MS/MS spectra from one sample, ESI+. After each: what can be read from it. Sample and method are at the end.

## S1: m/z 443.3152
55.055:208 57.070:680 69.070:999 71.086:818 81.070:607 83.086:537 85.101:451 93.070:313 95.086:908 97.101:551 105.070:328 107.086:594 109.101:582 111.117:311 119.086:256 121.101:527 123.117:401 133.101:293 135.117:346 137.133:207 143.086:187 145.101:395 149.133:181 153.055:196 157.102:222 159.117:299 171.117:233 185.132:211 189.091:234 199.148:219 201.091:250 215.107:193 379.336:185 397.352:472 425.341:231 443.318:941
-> Composition C28H43O4+; not identified further. RT 494 s.
Fragment ions: 443.318 C28H43O4+ (precursor); 215.107 C14H15O2+; 201.091 C13H13O2+; 199.148 C15H19+; 189.091 C12H13O2+; 185.132 C14H17+; 171.117 C13H15+; 159.117 C12H15+; 157.102 C12H13+; 153.055 C8H9O3+; 149.133 C11H17+; 145.101 C11H13+; 143.086 C11H11+; 137.133 C10H17+; 135.117 C10H15+; 133.101 C10H13+; 123.117 C9H15+; 121.101 C9H13+; 119.086 C9H11+; 111.117 C8H15+; 109.101 C8H13+; 107.086 C8H11+; 105.070 C8H9+; 97.101 C7H13+; 95.086 C7H11+; 93.070 C7H9+; 85.101 C6H13+; 83.086 C6H11+; 81.070 C6H9+; 71.086 C5H11+; 69.070 C5H9+; 57.070 C4H9+; 55.055 C4H7+

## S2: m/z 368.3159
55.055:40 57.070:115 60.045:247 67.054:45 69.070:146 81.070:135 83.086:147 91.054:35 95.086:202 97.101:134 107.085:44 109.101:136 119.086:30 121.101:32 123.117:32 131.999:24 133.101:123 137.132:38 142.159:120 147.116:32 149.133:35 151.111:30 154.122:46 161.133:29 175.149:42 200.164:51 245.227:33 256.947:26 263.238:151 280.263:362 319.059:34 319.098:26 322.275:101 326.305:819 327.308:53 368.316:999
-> Tentative composition C22H42NO3+. RT 515 s.
Fragment ions: 368.316 C22H42NO3+ (precursor); 326.305 C20H40NO2+; 322.275 C20H36NO2+; 280.263 C18H34NO+; 263.238 C18H31O+; 200.164 C11H22NO2+; 175.149 C13H19+; 154.122 C9H16NO+; 149.133 C11H17+; 142.159 C9H20N+; 137.132 C10H17+; 133.101 C10H13+; 109.101 C8H13+; 107.085 C8H11+; 97.101 C7H13+; 95.086 C7H11+; 91.054 C7H7+; 83.086 C6H11+; 81.070 C6H9+; 69.070 C5H9+; 67.054 C5H7+; 60.045 C2H6NO+; 57.070 C4H9+; 55.055 C4H7+

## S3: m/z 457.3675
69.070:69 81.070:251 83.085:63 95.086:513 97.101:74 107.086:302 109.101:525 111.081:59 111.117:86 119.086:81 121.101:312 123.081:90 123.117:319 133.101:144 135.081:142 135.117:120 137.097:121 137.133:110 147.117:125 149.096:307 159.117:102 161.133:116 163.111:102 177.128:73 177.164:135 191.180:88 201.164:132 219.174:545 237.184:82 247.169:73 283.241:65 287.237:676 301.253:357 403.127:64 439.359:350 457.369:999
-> Composition C30H49O3+; not identified further. RT 544 s.
Fragment ions: 457.369 C30H49O3+ (precursor); 439.359 C30H47O2+; 301.253 C21H33O+; 287.237 C20H31O+; 283.241 C21H31+; 247.169 C16H23O2+; 219.174 C15H23O+; 201.164 C15H21+; 191.180 C14H23+; 177.164 C13H21+; 177.128 C12H17O+; 163.111 C11H15O+; 161.133 C12H17+; 159.117 C12H15+; 149.096 C10H13O+; 147.117 C11H15+; 137.133 C10H17+; 137.097 C9H13O+; 135.117 C10H15+; 135.081 C9H11O+; 133.101 C10H13+; 123.117 C9H15+; 123.081 C8H11O+; 121.101 C9H13+; 119.086 C9H11+; 111.117 C8H15+; 111.081 C7H11O+; 109.101 C8H13+; 107.086 C8H11+; 97.101 C7H13+; 95.086 C7H11+; 83.085 C6H11+; 81.070 C6H9+; 69.070 C5H9+

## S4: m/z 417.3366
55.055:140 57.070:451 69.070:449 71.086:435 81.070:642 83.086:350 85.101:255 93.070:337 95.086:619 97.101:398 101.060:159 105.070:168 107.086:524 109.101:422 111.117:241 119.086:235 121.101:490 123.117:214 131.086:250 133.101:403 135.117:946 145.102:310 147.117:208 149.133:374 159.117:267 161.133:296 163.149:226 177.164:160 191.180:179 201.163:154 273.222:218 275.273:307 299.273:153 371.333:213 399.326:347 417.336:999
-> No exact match. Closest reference: 24(S)-hydroxycholesterol, CC(C)C(O)CCC(C)C1CCC2C3CC=C4CC(O)CCC4(C)C3CCC12C ([M+H-H2O]+ 385.3465), shifted by +31.9898 (+O2). Ion formula C27H45O3+. Probably two more oxygens; the site is not known. The formula is firmer than the structure. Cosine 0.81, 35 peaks. RT 497 s.
Fragment ions: 417.336 C27H45O3+ (precursor); 399.326 C27H43O2+; 299.273 C22H35+; 201.163 C15H21+; 191.180 C14H23+; 177.164 C13H21+; 163.149 C12H19+; 161.133 C12H17+; 159.117 C12H15+; 149.133 C11H17+; 147.117 C11H15+; 145.102 C11H13+; 135.117 C10H15+; 133.101 C10H13+; 123.117 C9H15+; 121.101 C9H13+; 119.086 C9H11+; 111.117 C8H15+; 109.101 C8H13+; 107.086 C8H11+; 105.070 C8H9+; 101.060 C5H9O2+; 97.101 C7H13+; 95.086 C7H11+; 93.070 C7H9+; 83.086 C6H11+; 81.070 C6H9+; 69.070 C5H9+; 57.070 C4H9+; 55.055 C4H7+

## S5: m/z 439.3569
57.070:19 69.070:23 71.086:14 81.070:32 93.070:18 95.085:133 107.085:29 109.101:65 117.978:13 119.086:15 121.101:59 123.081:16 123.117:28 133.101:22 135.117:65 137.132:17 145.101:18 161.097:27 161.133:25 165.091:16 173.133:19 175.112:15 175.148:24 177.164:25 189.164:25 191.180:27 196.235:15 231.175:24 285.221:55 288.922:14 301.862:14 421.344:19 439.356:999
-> Ion C30H47O2+, likely [M+H]+ of C30H46O2; structure open. RT 525 s.
Fragment ions: 439.356 C30H47O2+ (precursor); 285.221 C20H29O+; 231.175 C16H23O+; 191.180 C14H23+; 189.164 C14H21+; 177.164 C13H21+; 175.148 C13H19+; 175.112 C12H15O+; 173.133 C13H17+; 165.091 C10H13O2+; 161.133 C12H17+; 161.097 C11H13O+; 145.101 C11H13+; 137.132 C10H17+; 135.117 C10H15+; 133.101 C10H13+; 123.117 C9H15+; 123.081 C8H11O+; 121.101 C9H13+; 119.086 C9H11+; 109.101 C8H13+; 107.085 C8H11+; 95.085 C7H11+; 93.070 C7H9+; 81.070 C6H9+; 71.086 C5H11+; 69.070 C5H9+; 57.070 C4H9+
Chance of each structure for C30H46O2 [M+H]+: CC1CCC2(C)C=CC3(C)C(=CC(=O)C4C5(C)CCC(O)C(C)(C)C5CCC43C)C2C1C (in silico) 0.06; CC1(C)CCC2(C)C=CC3(C)C(=CC(=O)C4C5(C)CCC(O)C(C)(C)C5CCC43C)C2C1 (in silico) 0.05; C=C1C=C2C3CC(C)(C)CCC3(C=O)CCC2C2(C)CCC3C(C)(C)C(O)CCC3(C)C12 0.03; something else 0.86

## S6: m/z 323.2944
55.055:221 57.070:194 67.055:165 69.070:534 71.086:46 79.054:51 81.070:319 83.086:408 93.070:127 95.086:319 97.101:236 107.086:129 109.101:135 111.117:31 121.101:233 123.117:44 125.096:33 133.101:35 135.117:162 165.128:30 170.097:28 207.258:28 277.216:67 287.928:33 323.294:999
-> Composition C21H39O2+; not identified further. RT 533 s.
Fragment ions: 323.294 C21H39O2+ (precursor); 165.128 C11H17O+; 135.117 C10H15+; 133.101 C10H13+; 125.096 C8H13O+; 123.117 C9H15+; 121.101 C9H13+; 111.117 C8H15+; 109.101 C8H13+; 107.086 C8H11+; 97.101 C7H13+; 95.086 C7H11+; 93.070 C7H9+; 83.086 C6H11+; 81.070 C6H9+; 79.054 C6H7+; 71.086 C5H11+; 69.070 C5H9+; 67.055 C5H7+; 57.070 C4H9+; 55.055 C4H7+

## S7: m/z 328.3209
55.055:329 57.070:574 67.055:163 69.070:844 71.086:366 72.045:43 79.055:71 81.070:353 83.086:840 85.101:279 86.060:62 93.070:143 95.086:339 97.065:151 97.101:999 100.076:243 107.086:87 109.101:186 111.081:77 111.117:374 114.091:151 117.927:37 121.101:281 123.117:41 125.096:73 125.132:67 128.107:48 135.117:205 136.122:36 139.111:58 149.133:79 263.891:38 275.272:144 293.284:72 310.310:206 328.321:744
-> Composition C20H42NO2+; not identified further. Likely class: Fatty Acyls. RT 511 s.
Fragment ions: 328.321 C20H42NO2+ (precursor); 310.310 C20H40NO+; 293.284 C20H37O+; 275.272 C20H35+; 149.133 C11H17+; 139.111 C9H15O+; 135.117 C10H15+; 128.107 C7H14NO+; 125.132 C9H17+; 125.096 C8H13O+; 123.117 C9H15+; 121.101 C9H13+; 114.091 C6H12NO+; 111.117 C8H15+; 111.081 C7H11O+; 109.101 C8H13+; 107.086 C8H11+; 100.076 C5H10NO+; 97.101 C7H13+; 97.065 C6H9O+; 95.086 C7H11+; 93.070 C7H9+; 86.060 C4H8NO+; 85.101 C6H13+; 83.086 C6H11+; 81.070 C6H9+; 79.055 C6H7+; 72.045 C3H6NO+; 71.086 C5H11+; 69.070 C5H9+; 67.055 C5H7+; 57.070 C4H9+; 55.055 C4H7+

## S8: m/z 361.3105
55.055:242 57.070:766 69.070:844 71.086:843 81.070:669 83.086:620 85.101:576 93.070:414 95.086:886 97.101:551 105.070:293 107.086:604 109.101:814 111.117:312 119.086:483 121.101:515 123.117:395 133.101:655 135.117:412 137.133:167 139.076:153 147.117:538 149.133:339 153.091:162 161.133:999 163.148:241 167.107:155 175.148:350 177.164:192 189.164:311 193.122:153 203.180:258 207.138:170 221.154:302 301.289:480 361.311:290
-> Tentative composition C24H41O2+. RT 496 s.
Fragment ions: 361.311 C24H41O2+ (precursor); 301.289 C22H37+; 221.154 C14H21O2+; 207.138 C13H19O2+; 203.180 C15H23+; 193.122 C12H17O2+; 189.164 C14H21+; 177.164 C13H21+; 175.148 C13H19+; 167.107 C10H15O2+; 163.148 C12H19+; 161.133 C12H17+; 153.091 C9H13O2+; 149.133 C11H17+; 147.117 C11H15+; 139.076 C8H11O2+; 137.133 C10H17+; 135.117 C10H15+; 133.101 C10H13+; 123.117 C9H15+; 121.101 C9H13+; 119.086 C9H11+; 111.117 C8H15+; 109.101 C8H13+; 107.086 C8H11+; 105.070 C8H9+; 97.101 C7H13+; 95.086 C7H11+; 93.070 C7H9+; 85.101 C6H13+; 83.086 C6H11+; 81.070 C6H9+; 71.086 C5H11+; 69.070 C5H9+; 57.070 C4H9+; 55.055 C4H7+

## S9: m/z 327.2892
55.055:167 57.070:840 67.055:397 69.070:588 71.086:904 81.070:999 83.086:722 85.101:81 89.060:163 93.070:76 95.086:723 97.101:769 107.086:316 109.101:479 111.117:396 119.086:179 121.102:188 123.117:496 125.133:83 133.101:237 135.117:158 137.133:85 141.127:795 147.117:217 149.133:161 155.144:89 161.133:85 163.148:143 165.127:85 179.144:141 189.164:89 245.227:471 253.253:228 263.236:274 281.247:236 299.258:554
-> Composition C20H39O3+; not identified further. RT 508 s.
Fragment ions: 299.258 C18H35O3+; 281.247 C18H33O2+; 263.236 C18H31O+; 253.253 C17H33O+; 245.227 C18H29+; 179.144 C12H19O+; 165.127 C11H17O+; 163.148 C12H19+; 161.133 C12H17+; 155.144 C10H19O+; 149.133 C11H17+; 147.117 C11H15+; 141.127 C9H17O+; 137.133 C10H17+; 135.117 C10H15+; 133.101 C10H13+; 125.133 C9H17+; 123.117 C9H15+; 121.102 C9H13+; 119.086 C9H11+; 111.117 C8H15+; 109.101 C8H13+; 107.086 C8H11+; 97.101 C7H13+; 95.086 C7H11+; 93.070 C7H9+; 85.101 C6H13+; 83.086 C6H11+; 81.070 C6H9+; 71.086 C5H11+; 69.070 C5H9+; 67.055 C5H7+; 57.070 C4H9+; 55.055 C4H7+

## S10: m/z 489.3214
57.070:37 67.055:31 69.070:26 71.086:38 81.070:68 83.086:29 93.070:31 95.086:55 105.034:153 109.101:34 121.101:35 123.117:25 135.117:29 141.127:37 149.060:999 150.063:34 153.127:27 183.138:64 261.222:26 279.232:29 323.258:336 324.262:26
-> Tentative composition C29H45O6+. RT 499 s.
Fragment ions: 323.258 C20H35O3+; 183.138 C11H19O2+; 149.060 C9H9O2+; 105.034 C7H5O+; 95.086 C7H11+; 81.070 C6H9+

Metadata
Organism or sample type: Homo sapiens
Mass spectrometer: Q Exactive
Study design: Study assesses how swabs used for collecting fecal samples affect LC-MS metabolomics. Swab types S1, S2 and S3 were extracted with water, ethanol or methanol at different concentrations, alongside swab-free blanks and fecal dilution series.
Swab type: S3
Extract: 50% ethanol
Method: C18 RP-UHPLC Q Exactive positive
Material: feces
Project: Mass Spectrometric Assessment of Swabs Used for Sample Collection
Keywords: Swab, metabolomics, GNPS, feces
